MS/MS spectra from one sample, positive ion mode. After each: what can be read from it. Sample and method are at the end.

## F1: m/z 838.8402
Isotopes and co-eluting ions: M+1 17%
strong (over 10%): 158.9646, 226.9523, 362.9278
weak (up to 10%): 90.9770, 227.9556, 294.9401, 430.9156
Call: Unassigned. RT = 0.7 min Energy setting: 30.

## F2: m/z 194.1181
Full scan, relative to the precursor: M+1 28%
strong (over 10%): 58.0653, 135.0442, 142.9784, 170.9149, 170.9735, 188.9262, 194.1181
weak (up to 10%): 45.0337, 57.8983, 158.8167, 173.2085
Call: Ion formula C11H16NO2+; adduct and structure open. Estimated probability 0.99. RT = 0.1 min Energy setting: 30.
Peak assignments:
- 194.1181 = precursor
- 135.0442 = C8H7O2+ (C3H9N lost)
- 58.0653 = C3H8N+ (C8H8O2 lost)
- 45.0337 = C2H5O+ (C9H11NO lost)
Chance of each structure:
- 4-[2-(methylamino)propyl]benzoic acid, CNC(C)Cc1ccc(C(=O)O)cc1 as [M+H]+: 6%
- 3,4-Methylenedioxy-N-methylamphetamine (MDMA), CNC(C)Cc1ccc2c(c1)OCO2 as [M+H]+: 6%
- (4-carboxyphenyl)methyl-trimethylazanium, C[N+](C)(C)Cc1ccc(C(=O)O)cc1 as [M]+: 5%
- none of these: 83%

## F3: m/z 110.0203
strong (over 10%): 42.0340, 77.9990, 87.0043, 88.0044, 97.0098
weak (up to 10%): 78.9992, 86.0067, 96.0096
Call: No confident match or formula. RT = 0.4 min Energy setting: 30.

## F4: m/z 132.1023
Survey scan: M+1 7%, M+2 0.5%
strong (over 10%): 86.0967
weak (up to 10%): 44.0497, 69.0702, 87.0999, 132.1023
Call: C6H14NO2+; most likely C6H13NO2 as [M+H]+. No structure assigned. Likely class: Carboxylic acids and derivatives. Estimated probability 0.99. RT = 1.1 min Energy setting: 30.
Peak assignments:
- 132.1023 = precursor
- 86.0967 = C5H12N+ (CH2O2 lost)
Chance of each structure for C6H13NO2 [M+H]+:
- Leucine, CC(C)CC(N)C(=O)O: 28%
- Isoleucine, CCC(C)C(N)C(=O)O: 8%
- none of these: 64%

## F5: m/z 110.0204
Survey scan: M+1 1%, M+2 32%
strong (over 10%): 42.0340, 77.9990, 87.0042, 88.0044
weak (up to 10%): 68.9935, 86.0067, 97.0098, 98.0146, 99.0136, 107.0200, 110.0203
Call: Not annotated. RT = 1.2 min Energy setting: 30.

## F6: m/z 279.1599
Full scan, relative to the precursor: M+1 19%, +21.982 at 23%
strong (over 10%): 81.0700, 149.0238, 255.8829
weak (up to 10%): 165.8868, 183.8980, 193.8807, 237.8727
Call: C16H23O4+; most likely C16H22O4 as [M+H]+. No structure assigned. Estimated probability 0.96. RT = 0.6 min Energy setting: 30.
Peak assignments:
- 149.0238 = C8H5O3+ (C8H18O lost)
- 81.0700 = C6H9+ (C10H14O4 lost)
Chance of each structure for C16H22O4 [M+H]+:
- Dibutyl phthalate, CCCCOC(=O)c1ccccc1C(=O)OCCCC: 34%
- Diisobutyl phthalate, CC(C)COC(=O)c1ccccc1C(=O)OCC(C)C: 4%
- Octyl hydrogen phthalate, CCCCCCCCOC(=O)c1ccccc1C(=O)O: 3%
- none of these: 59%

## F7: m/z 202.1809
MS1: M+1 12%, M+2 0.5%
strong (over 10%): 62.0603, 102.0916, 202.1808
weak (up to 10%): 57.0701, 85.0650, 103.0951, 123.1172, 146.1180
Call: Ion formula C11H24NO2+; adduct and structure open. Likely class: Piperidines. Estimated probability 1.00. RT = 0.8 min Energy setting: 30.
Peak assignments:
- 202.1808 = precursor
- 146.1180 = C7H16NO2+ (C4H8 lost)
- 123.1172 = C9H15+ (C2H9NO2 lost)
- 102.0916 = C5H12NO+ (C6H12O lost)
- 85.0650 = C5H9O+ (C6H15NO lost)
- 62.0603 = C2H8NO+ (C9H16O lost)

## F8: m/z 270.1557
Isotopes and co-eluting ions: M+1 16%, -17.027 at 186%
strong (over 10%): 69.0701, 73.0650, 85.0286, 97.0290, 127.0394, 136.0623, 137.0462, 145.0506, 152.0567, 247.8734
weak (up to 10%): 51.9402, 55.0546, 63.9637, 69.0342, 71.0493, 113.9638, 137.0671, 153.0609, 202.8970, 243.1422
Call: C10H24NO7+; most likely C10H20O7 as [M+NH4]+. No structure assigned. Estimated probability 0.92. RT = 1.2 min Energy setting: 30.
Peak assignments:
- 152.0567 = C4H10NO5+ (C6H14O2 lost)
- 145.0506 = C6H9O4+ (C4H15NO3 lost)
- 127.0394 = C6H7O3+ (C4H17NO4 lost)
- 97.0290 = C5H5O2+ (C5H19NO5 lost)
- 85.0286 = C4H5O2+ (C6H19NO5 lost)
- 73.0650 = C4H9O+ (C6H15NO6 lost)
- 71.0493 = C4H7O+ (C6H17NO6 lost)
- 69.0701 = C5H9+
- 69.0342 = C4H5O+
- 55.0546 = C4H7+
Chance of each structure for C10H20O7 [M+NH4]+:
- 2,3-Butanediol glucoside, CC(O)C(C)OC1OC(CO)C(O)C(O)C1O: 8%
- 2-(3-hydroxybutoxy)-6-(hydroxymethyl)oxane-3,4,5-triol, CC(O)CCOC1OC(CO)C(O)C(O)C1O: 5%
- none of these: 87%

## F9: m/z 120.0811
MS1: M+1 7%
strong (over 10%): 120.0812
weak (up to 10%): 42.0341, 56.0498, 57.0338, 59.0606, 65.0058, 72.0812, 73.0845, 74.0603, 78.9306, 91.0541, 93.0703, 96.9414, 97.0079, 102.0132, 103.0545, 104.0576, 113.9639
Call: Ion formula C8H10N+; adduct and structure open. Possibly formed in the source. Estimated probability 1.00. RT = 1.3 min Energy setting: 30.
Peak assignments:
- 120.0812 = precursor
- 103.0545 = C8H7+ (NH3 lost)
- 93.0703 = C7H9+ (HCN lost)
- 91.0541 = C7H7+ (CH3N lost)
- 56.0498 = C3H6N+ (C5H4 lost)
- 42.0341 = C2H4N+ (C6H6 lost)

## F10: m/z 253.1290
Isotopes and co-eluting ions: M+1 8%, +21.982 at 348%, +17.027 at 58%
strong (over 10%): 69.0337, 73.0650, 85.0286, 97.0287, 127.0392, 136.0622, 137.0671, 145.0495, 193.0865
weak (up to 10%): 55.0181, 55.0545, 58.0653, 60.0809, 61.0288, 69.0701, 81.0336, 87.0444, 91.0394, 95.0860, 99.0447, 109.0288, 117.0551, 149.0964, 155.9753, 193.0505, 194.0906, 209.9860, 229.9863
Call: C10H21O7+; most likely C10H20O7 as [M+H]+. No structure assigned. Estimated probability 0.91. RT = 1.1 min Energy setting: 30.
Peak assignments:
- 127.0392 = C6H7O3+ (C4H14O4 lost)
- 117.0551 = C5H9O3+ (C5H12O4 lost)
- 109.0288 = C6H5O2+ (C4H16O5 lost)
- 99.0447 = C5H7O2+ (C5H14O5 lost)
- 97.0287 = C5H5O2+ (C5H16O5 lost)
- 95.0860 = C7H11+ (C3H10O7 lost)
- 91.0394 = C3H7O3+ (C7H14O4 lost)
- 87.0444 = C4H7O2+ (C6H14O5 lost)
- 85.0286 = C4H5O2+ (C6H16O5 lost)
- 73.0650 = C4H9O+ (C6H12O6 lost)
- 69.0701 = C5H9+ (C5H12O7 lost)
- 69.0337 = C4H5O+ (C6H16O6 lost)
- 61.0288 = C2H5O2+ (C8H16O5 lost)
- 55.0545 = C4H7+ (C6H14O7 lost)

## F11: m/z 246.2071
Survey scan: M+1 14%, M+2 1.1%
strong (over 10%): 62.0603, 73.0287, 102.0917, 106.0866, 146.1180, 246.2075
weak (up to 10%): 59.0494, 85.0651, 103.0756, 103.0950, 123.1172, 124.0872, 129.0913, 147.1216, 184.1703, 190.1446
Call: C13H28NO3+; most likely C13H27NO3 as [M+H]+. No structure assigned. Estimated probability 0.96. RT = 0.9 min Energy setting: 30.
Peak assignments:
- 246.2075 = precursor
- 146.1180 = C7H16NO2+ (C6H12O lost)
- 129.0913 = C7H13O2+ (C6H15NO lost)
- 123.1172 = C9H15+ (C4H13NO3 lost)
- 106.0866 = C4H12NO2+ (C9H16O lost)
- 103.0756 = C5H11O2+ (C8H17NO lost)
- 102.0917 = C5H12NO+ (C8H16O2 lost)
- 85.0651 = C5H9O+ (C8H19NO2 lost)
- 73.0287 = C3H5O2+ (C10H23NO lost)
- 62.0603 = C2H8NO+ (C11H20O2 lost)
Chance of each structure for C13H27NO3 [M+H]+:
- CC1(C)CC(O)CC(C)(C)N1CCOCCO (in silico): 18%
- CC1(C)CC(OCCO)CC(C)(C)N1CCO: 5%
- CC(C)(O)CON1C(C)(C)CC(O)CC1(C)C: 3%
- none of these: 74%

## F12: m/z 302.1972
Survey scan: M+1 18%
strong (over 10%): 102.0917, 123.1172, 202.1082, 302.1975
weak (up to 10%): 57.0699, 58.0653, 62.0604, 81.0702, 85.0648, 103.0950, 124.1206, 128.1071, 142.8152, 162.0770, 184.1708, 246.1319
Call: Ion formula C15H28NO5+; adduct and structure open. Estimated probability 1.00. RT = 0.9 min Energy setting: 30.
Peak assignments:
- 302.1975 = precursor
- 202.1082 = C9H16NO4+ (C6H12O lost)
- 162.0770 = C6H12NO4+ (C9H16O lost)
- 128.1071 = C7H14NO+ (C8H14O4 lost)
- 123.1172 = C9H15+ (C6H13NO5 lost)
- 102.0917 = C5H12NO+
- 81.0702 = C6H9+
- 62.0604 = C2H8NO+

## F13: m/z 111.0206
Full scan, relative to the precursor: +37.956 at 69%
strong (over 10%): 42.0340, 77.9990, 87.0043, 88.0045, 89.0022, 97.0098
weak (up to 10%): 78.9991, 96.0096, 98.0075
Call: No confident match or formula. RT = 1.2 min Energy setting: 30.

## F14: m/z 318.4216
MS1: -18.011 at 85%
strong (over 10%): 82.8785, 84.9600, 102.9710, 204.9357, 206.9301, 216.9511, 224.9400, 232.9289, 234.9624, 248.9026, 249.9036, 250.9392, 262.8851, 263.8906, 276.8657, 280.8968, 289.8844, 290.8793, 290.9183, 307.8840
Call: No confident match or formula. RT = 0.7 min Energy setting: 30.

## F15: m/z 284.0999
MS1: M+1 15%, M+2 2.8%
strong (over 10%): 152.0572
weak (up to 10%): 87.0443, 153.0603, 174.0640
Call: C10H14N5O5+; most likely C10H13N5O5 as [M+H]+. No structure assigned. Estimated probability 0.97. RT = 1.1 min Energy setting: 30.
Peak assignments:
- 152.0572 = C5H6N5O+ (C5H8O4 lost)
Chance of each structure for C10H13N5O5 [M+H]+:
- Guanosine, Nc1nc2c(ncn2C2OC(CO)C(O)C2O)c(=O)[nH]1: 42%
- none of these: 58%

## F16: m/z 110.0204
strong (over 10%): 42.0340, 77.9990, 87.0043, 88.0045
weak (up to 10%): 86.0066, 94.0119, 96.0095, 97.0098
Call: No annotation. RT = 0.9 min Energy setting: 30.

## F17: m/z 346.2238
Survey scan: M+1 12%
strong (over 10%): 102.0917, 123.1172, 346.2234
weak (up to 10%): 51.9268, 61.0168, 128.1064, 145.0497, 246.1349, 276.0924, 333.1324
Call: C17H32NO6+; most likely C17H31NO6 as [M+H]+. No structure assigned. Estimated probability 0.96. RT = 0.9 min Energy setting: 30.
Peak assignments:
- 346.2234 = precursor
- 246.1349 = C11H20NO5+ (C6H12O lost)
- 145.0497 = C6H9O4+
- 128.1064 = C7H14NO+
- 123.1172 = C9H15+
- 102.0917 = C5H12NO+
Chance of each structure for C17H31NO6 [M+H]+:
- CC1(C)CC(OC(=O)CCC(=O)OCCO)CC(C)(C)N1CCO (in silico): 16%
- CC1(C)CC(OCCOC(=O)CCC(=O)O)CC(C)(C)N1CCO (in silico): 5%
- none of these: 79%

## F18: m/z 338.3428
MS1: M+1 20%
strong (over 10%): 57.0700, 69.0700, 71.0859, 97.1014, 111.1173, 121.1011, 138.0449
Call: Ion formula C22H44NO+; adduct and structure open. Estimated probability 1.00. RT = 1.0 min Energy setting: 30.
Peak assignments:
- 121.1011 = C9H13+
- 111.1173 = C8H15+
- 97.1014 = C7H13+
- 71.0859 = C5H11+
- 69.0700 = C5H9+
- 57.0700 = C4H9+

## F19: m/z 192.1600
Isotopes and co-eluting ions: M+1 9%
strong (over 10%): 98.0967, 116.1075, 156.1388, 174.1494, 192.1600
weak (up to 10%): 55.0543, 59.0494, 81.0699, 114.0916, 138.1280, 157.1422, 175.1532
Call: Neutral formula C9H21NO3 ([M+H]+); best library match Triisopropanolamine, SMILES CC(O)CN(CC(C)O)CC(C)O. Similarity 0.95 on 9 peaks. RT = 0.8 min Energy setting: 30.
Peak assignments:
- 192.1600 = precursor
- 174.1494 = C9H20NO2+ (H2O lost)
- 156.1388 = C9H18NO+ (2 H2O lost)
- 138.1280 = C9H16N+ (3 H2O lost)
- 116.1075 = C6H14NO+ (C3H8O2 lost)
- 114.0916 = C6H12NO+ (C3H10O2 lost)
- 98.0967 = C6H12N+ (C3H10O3 lost)
- 81.0699 = C6H9+ (C3H13NO3 lost)
- 59.0494 = C3H7O+ (C6H15NO2 lost)

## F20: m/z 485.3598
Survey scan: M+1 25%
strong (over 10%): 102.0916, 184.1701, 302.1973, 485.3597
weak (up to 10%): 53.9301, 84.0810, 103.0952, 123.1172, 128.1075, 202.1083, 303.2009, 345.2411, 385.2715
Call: Ion formula C26H49N2O6+; adduct and structure open. Estimated probability 1.00. RT = 0.9 min Energy setting: 30.
Peak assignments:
- 485.3597 = precursor
- 385.2715 = C20H37N2O5+ (C6H12O lost)
- 302.1973 = C15H28NO5+ (C11H21NO lost)
- 184.1701 = C11H22NO+
- 128.1075 = C7H14NO+
- 123.1172 = C9H15+
- 102.0916 = C5H12NO+

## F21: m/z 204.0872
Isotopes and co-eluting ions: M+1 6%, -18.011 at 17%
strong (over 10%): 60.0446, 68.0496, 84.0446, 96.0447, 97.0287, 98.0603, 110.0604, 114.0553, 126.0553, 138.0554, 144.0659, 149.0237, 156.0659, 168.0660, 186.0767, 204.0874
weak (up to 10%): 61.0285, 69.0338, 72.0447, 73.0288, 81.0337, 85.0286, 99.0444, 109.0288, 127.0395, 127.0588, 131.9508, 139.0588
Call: Ion formula C8H14NO5+; adduct and structure open. Estimated probability 1.00. RT = 0.8 min Energy setting: 30.
Peak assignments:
- 204.0874 = precursor
- 186.0767 = C8H12NO4+ (H2O lost)
- 168.0660 = C8H10NO3+ (2 H2O lost)
- 156.0659 = C7H10NO3+ (CH4O2 lost)
- 144.0659 = C6H10NO3+ (C2H4O2 lost)
- 138.0554 = C7H8NO2+ (CH6O3 lost)
- 127.0395 = C6H7O3+ (C2H7NO2 lost)
- 126.0553 = C6H8NO2+ (C2H6O3 lost)
- 114.0553 = C5H8NO2+ (C3H6O3 lost)
- 110.0604 = C6H8NO+ (C2H6O4 lost)
- 109.0288 = C6H5O2+ (C2H9NO3 lost)
- 99.0444 = C5H7O2+ (C3H7NO3 lost)
- 98.0603 = C5H8NO+ (C3H6O4 lost)
- 97.0287 = C5H5O2+ (C3H9NO3 lost)
- 96.0447 = C5H6NO+ (C3H8O4 lost)
- 85.0286 = C4H5O2+ (C4H9NO3 lost)
- 84.0446 = C4H6NO+ (C4H8O4 lost)
- 81.0337 = C5H5O+ (C3H9NO4 lost)
- 73.0288 = C3H5O2+ (C5H9NO3 lost)
- 72.0447 = C3H6NO+ (C5H8O4 lost)
- 69.0338 = C4H5O+ (C4H9NO4 lost)
- 68.0496 = C4H6N+ (C4H8O5 lost)
- 61.0285 = C2H5O2+ (C6H9NO3 lost)
- 60.0446 = C2H6NO+ (C6H8O4 lost)

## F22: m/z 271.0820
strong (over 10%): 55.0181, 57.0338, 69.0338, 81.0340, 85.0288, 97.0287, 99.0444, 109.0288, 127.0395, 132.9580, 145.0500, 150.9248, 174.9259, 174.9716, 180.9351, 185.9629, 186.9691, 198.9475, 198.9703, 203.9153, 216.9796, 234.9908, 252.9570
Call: Ion formula C12H15O7+; adduct and structure open. Estimated probability 0.94. RT = 0.8 min Energy setting: 30.
Peak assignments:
- 145.0500 = C6H9O4+ (C6H6O3 lost)
- 127.0395 = C6H7O3+ (C6H8O4 lost)
- 109.0288 = C6H5O2+ (C6H10O5 lost)
- 99.0444 = C5H7O2+ (C7H8O5 lost)
- 97.0287 = C5H5O2+ (C7H10O5 lost)
- 85.0288 = C4H5O2+ (C8H10O5 lost)
- 81.0340 = C5H5O+ (C7H10O6 lost)
- 69.0338 = C4H5O+
- 57.0338 = C3H5O+
- 55.0181 = C3H3O+

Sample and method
Acquired on: Thermo Orbitrap Exploris 120
Treatment: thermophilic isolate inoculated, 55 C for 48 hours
Group: thermophile
Material: sterilized milk culture
Strain: isolate BR2
Method: positive ion mode
Run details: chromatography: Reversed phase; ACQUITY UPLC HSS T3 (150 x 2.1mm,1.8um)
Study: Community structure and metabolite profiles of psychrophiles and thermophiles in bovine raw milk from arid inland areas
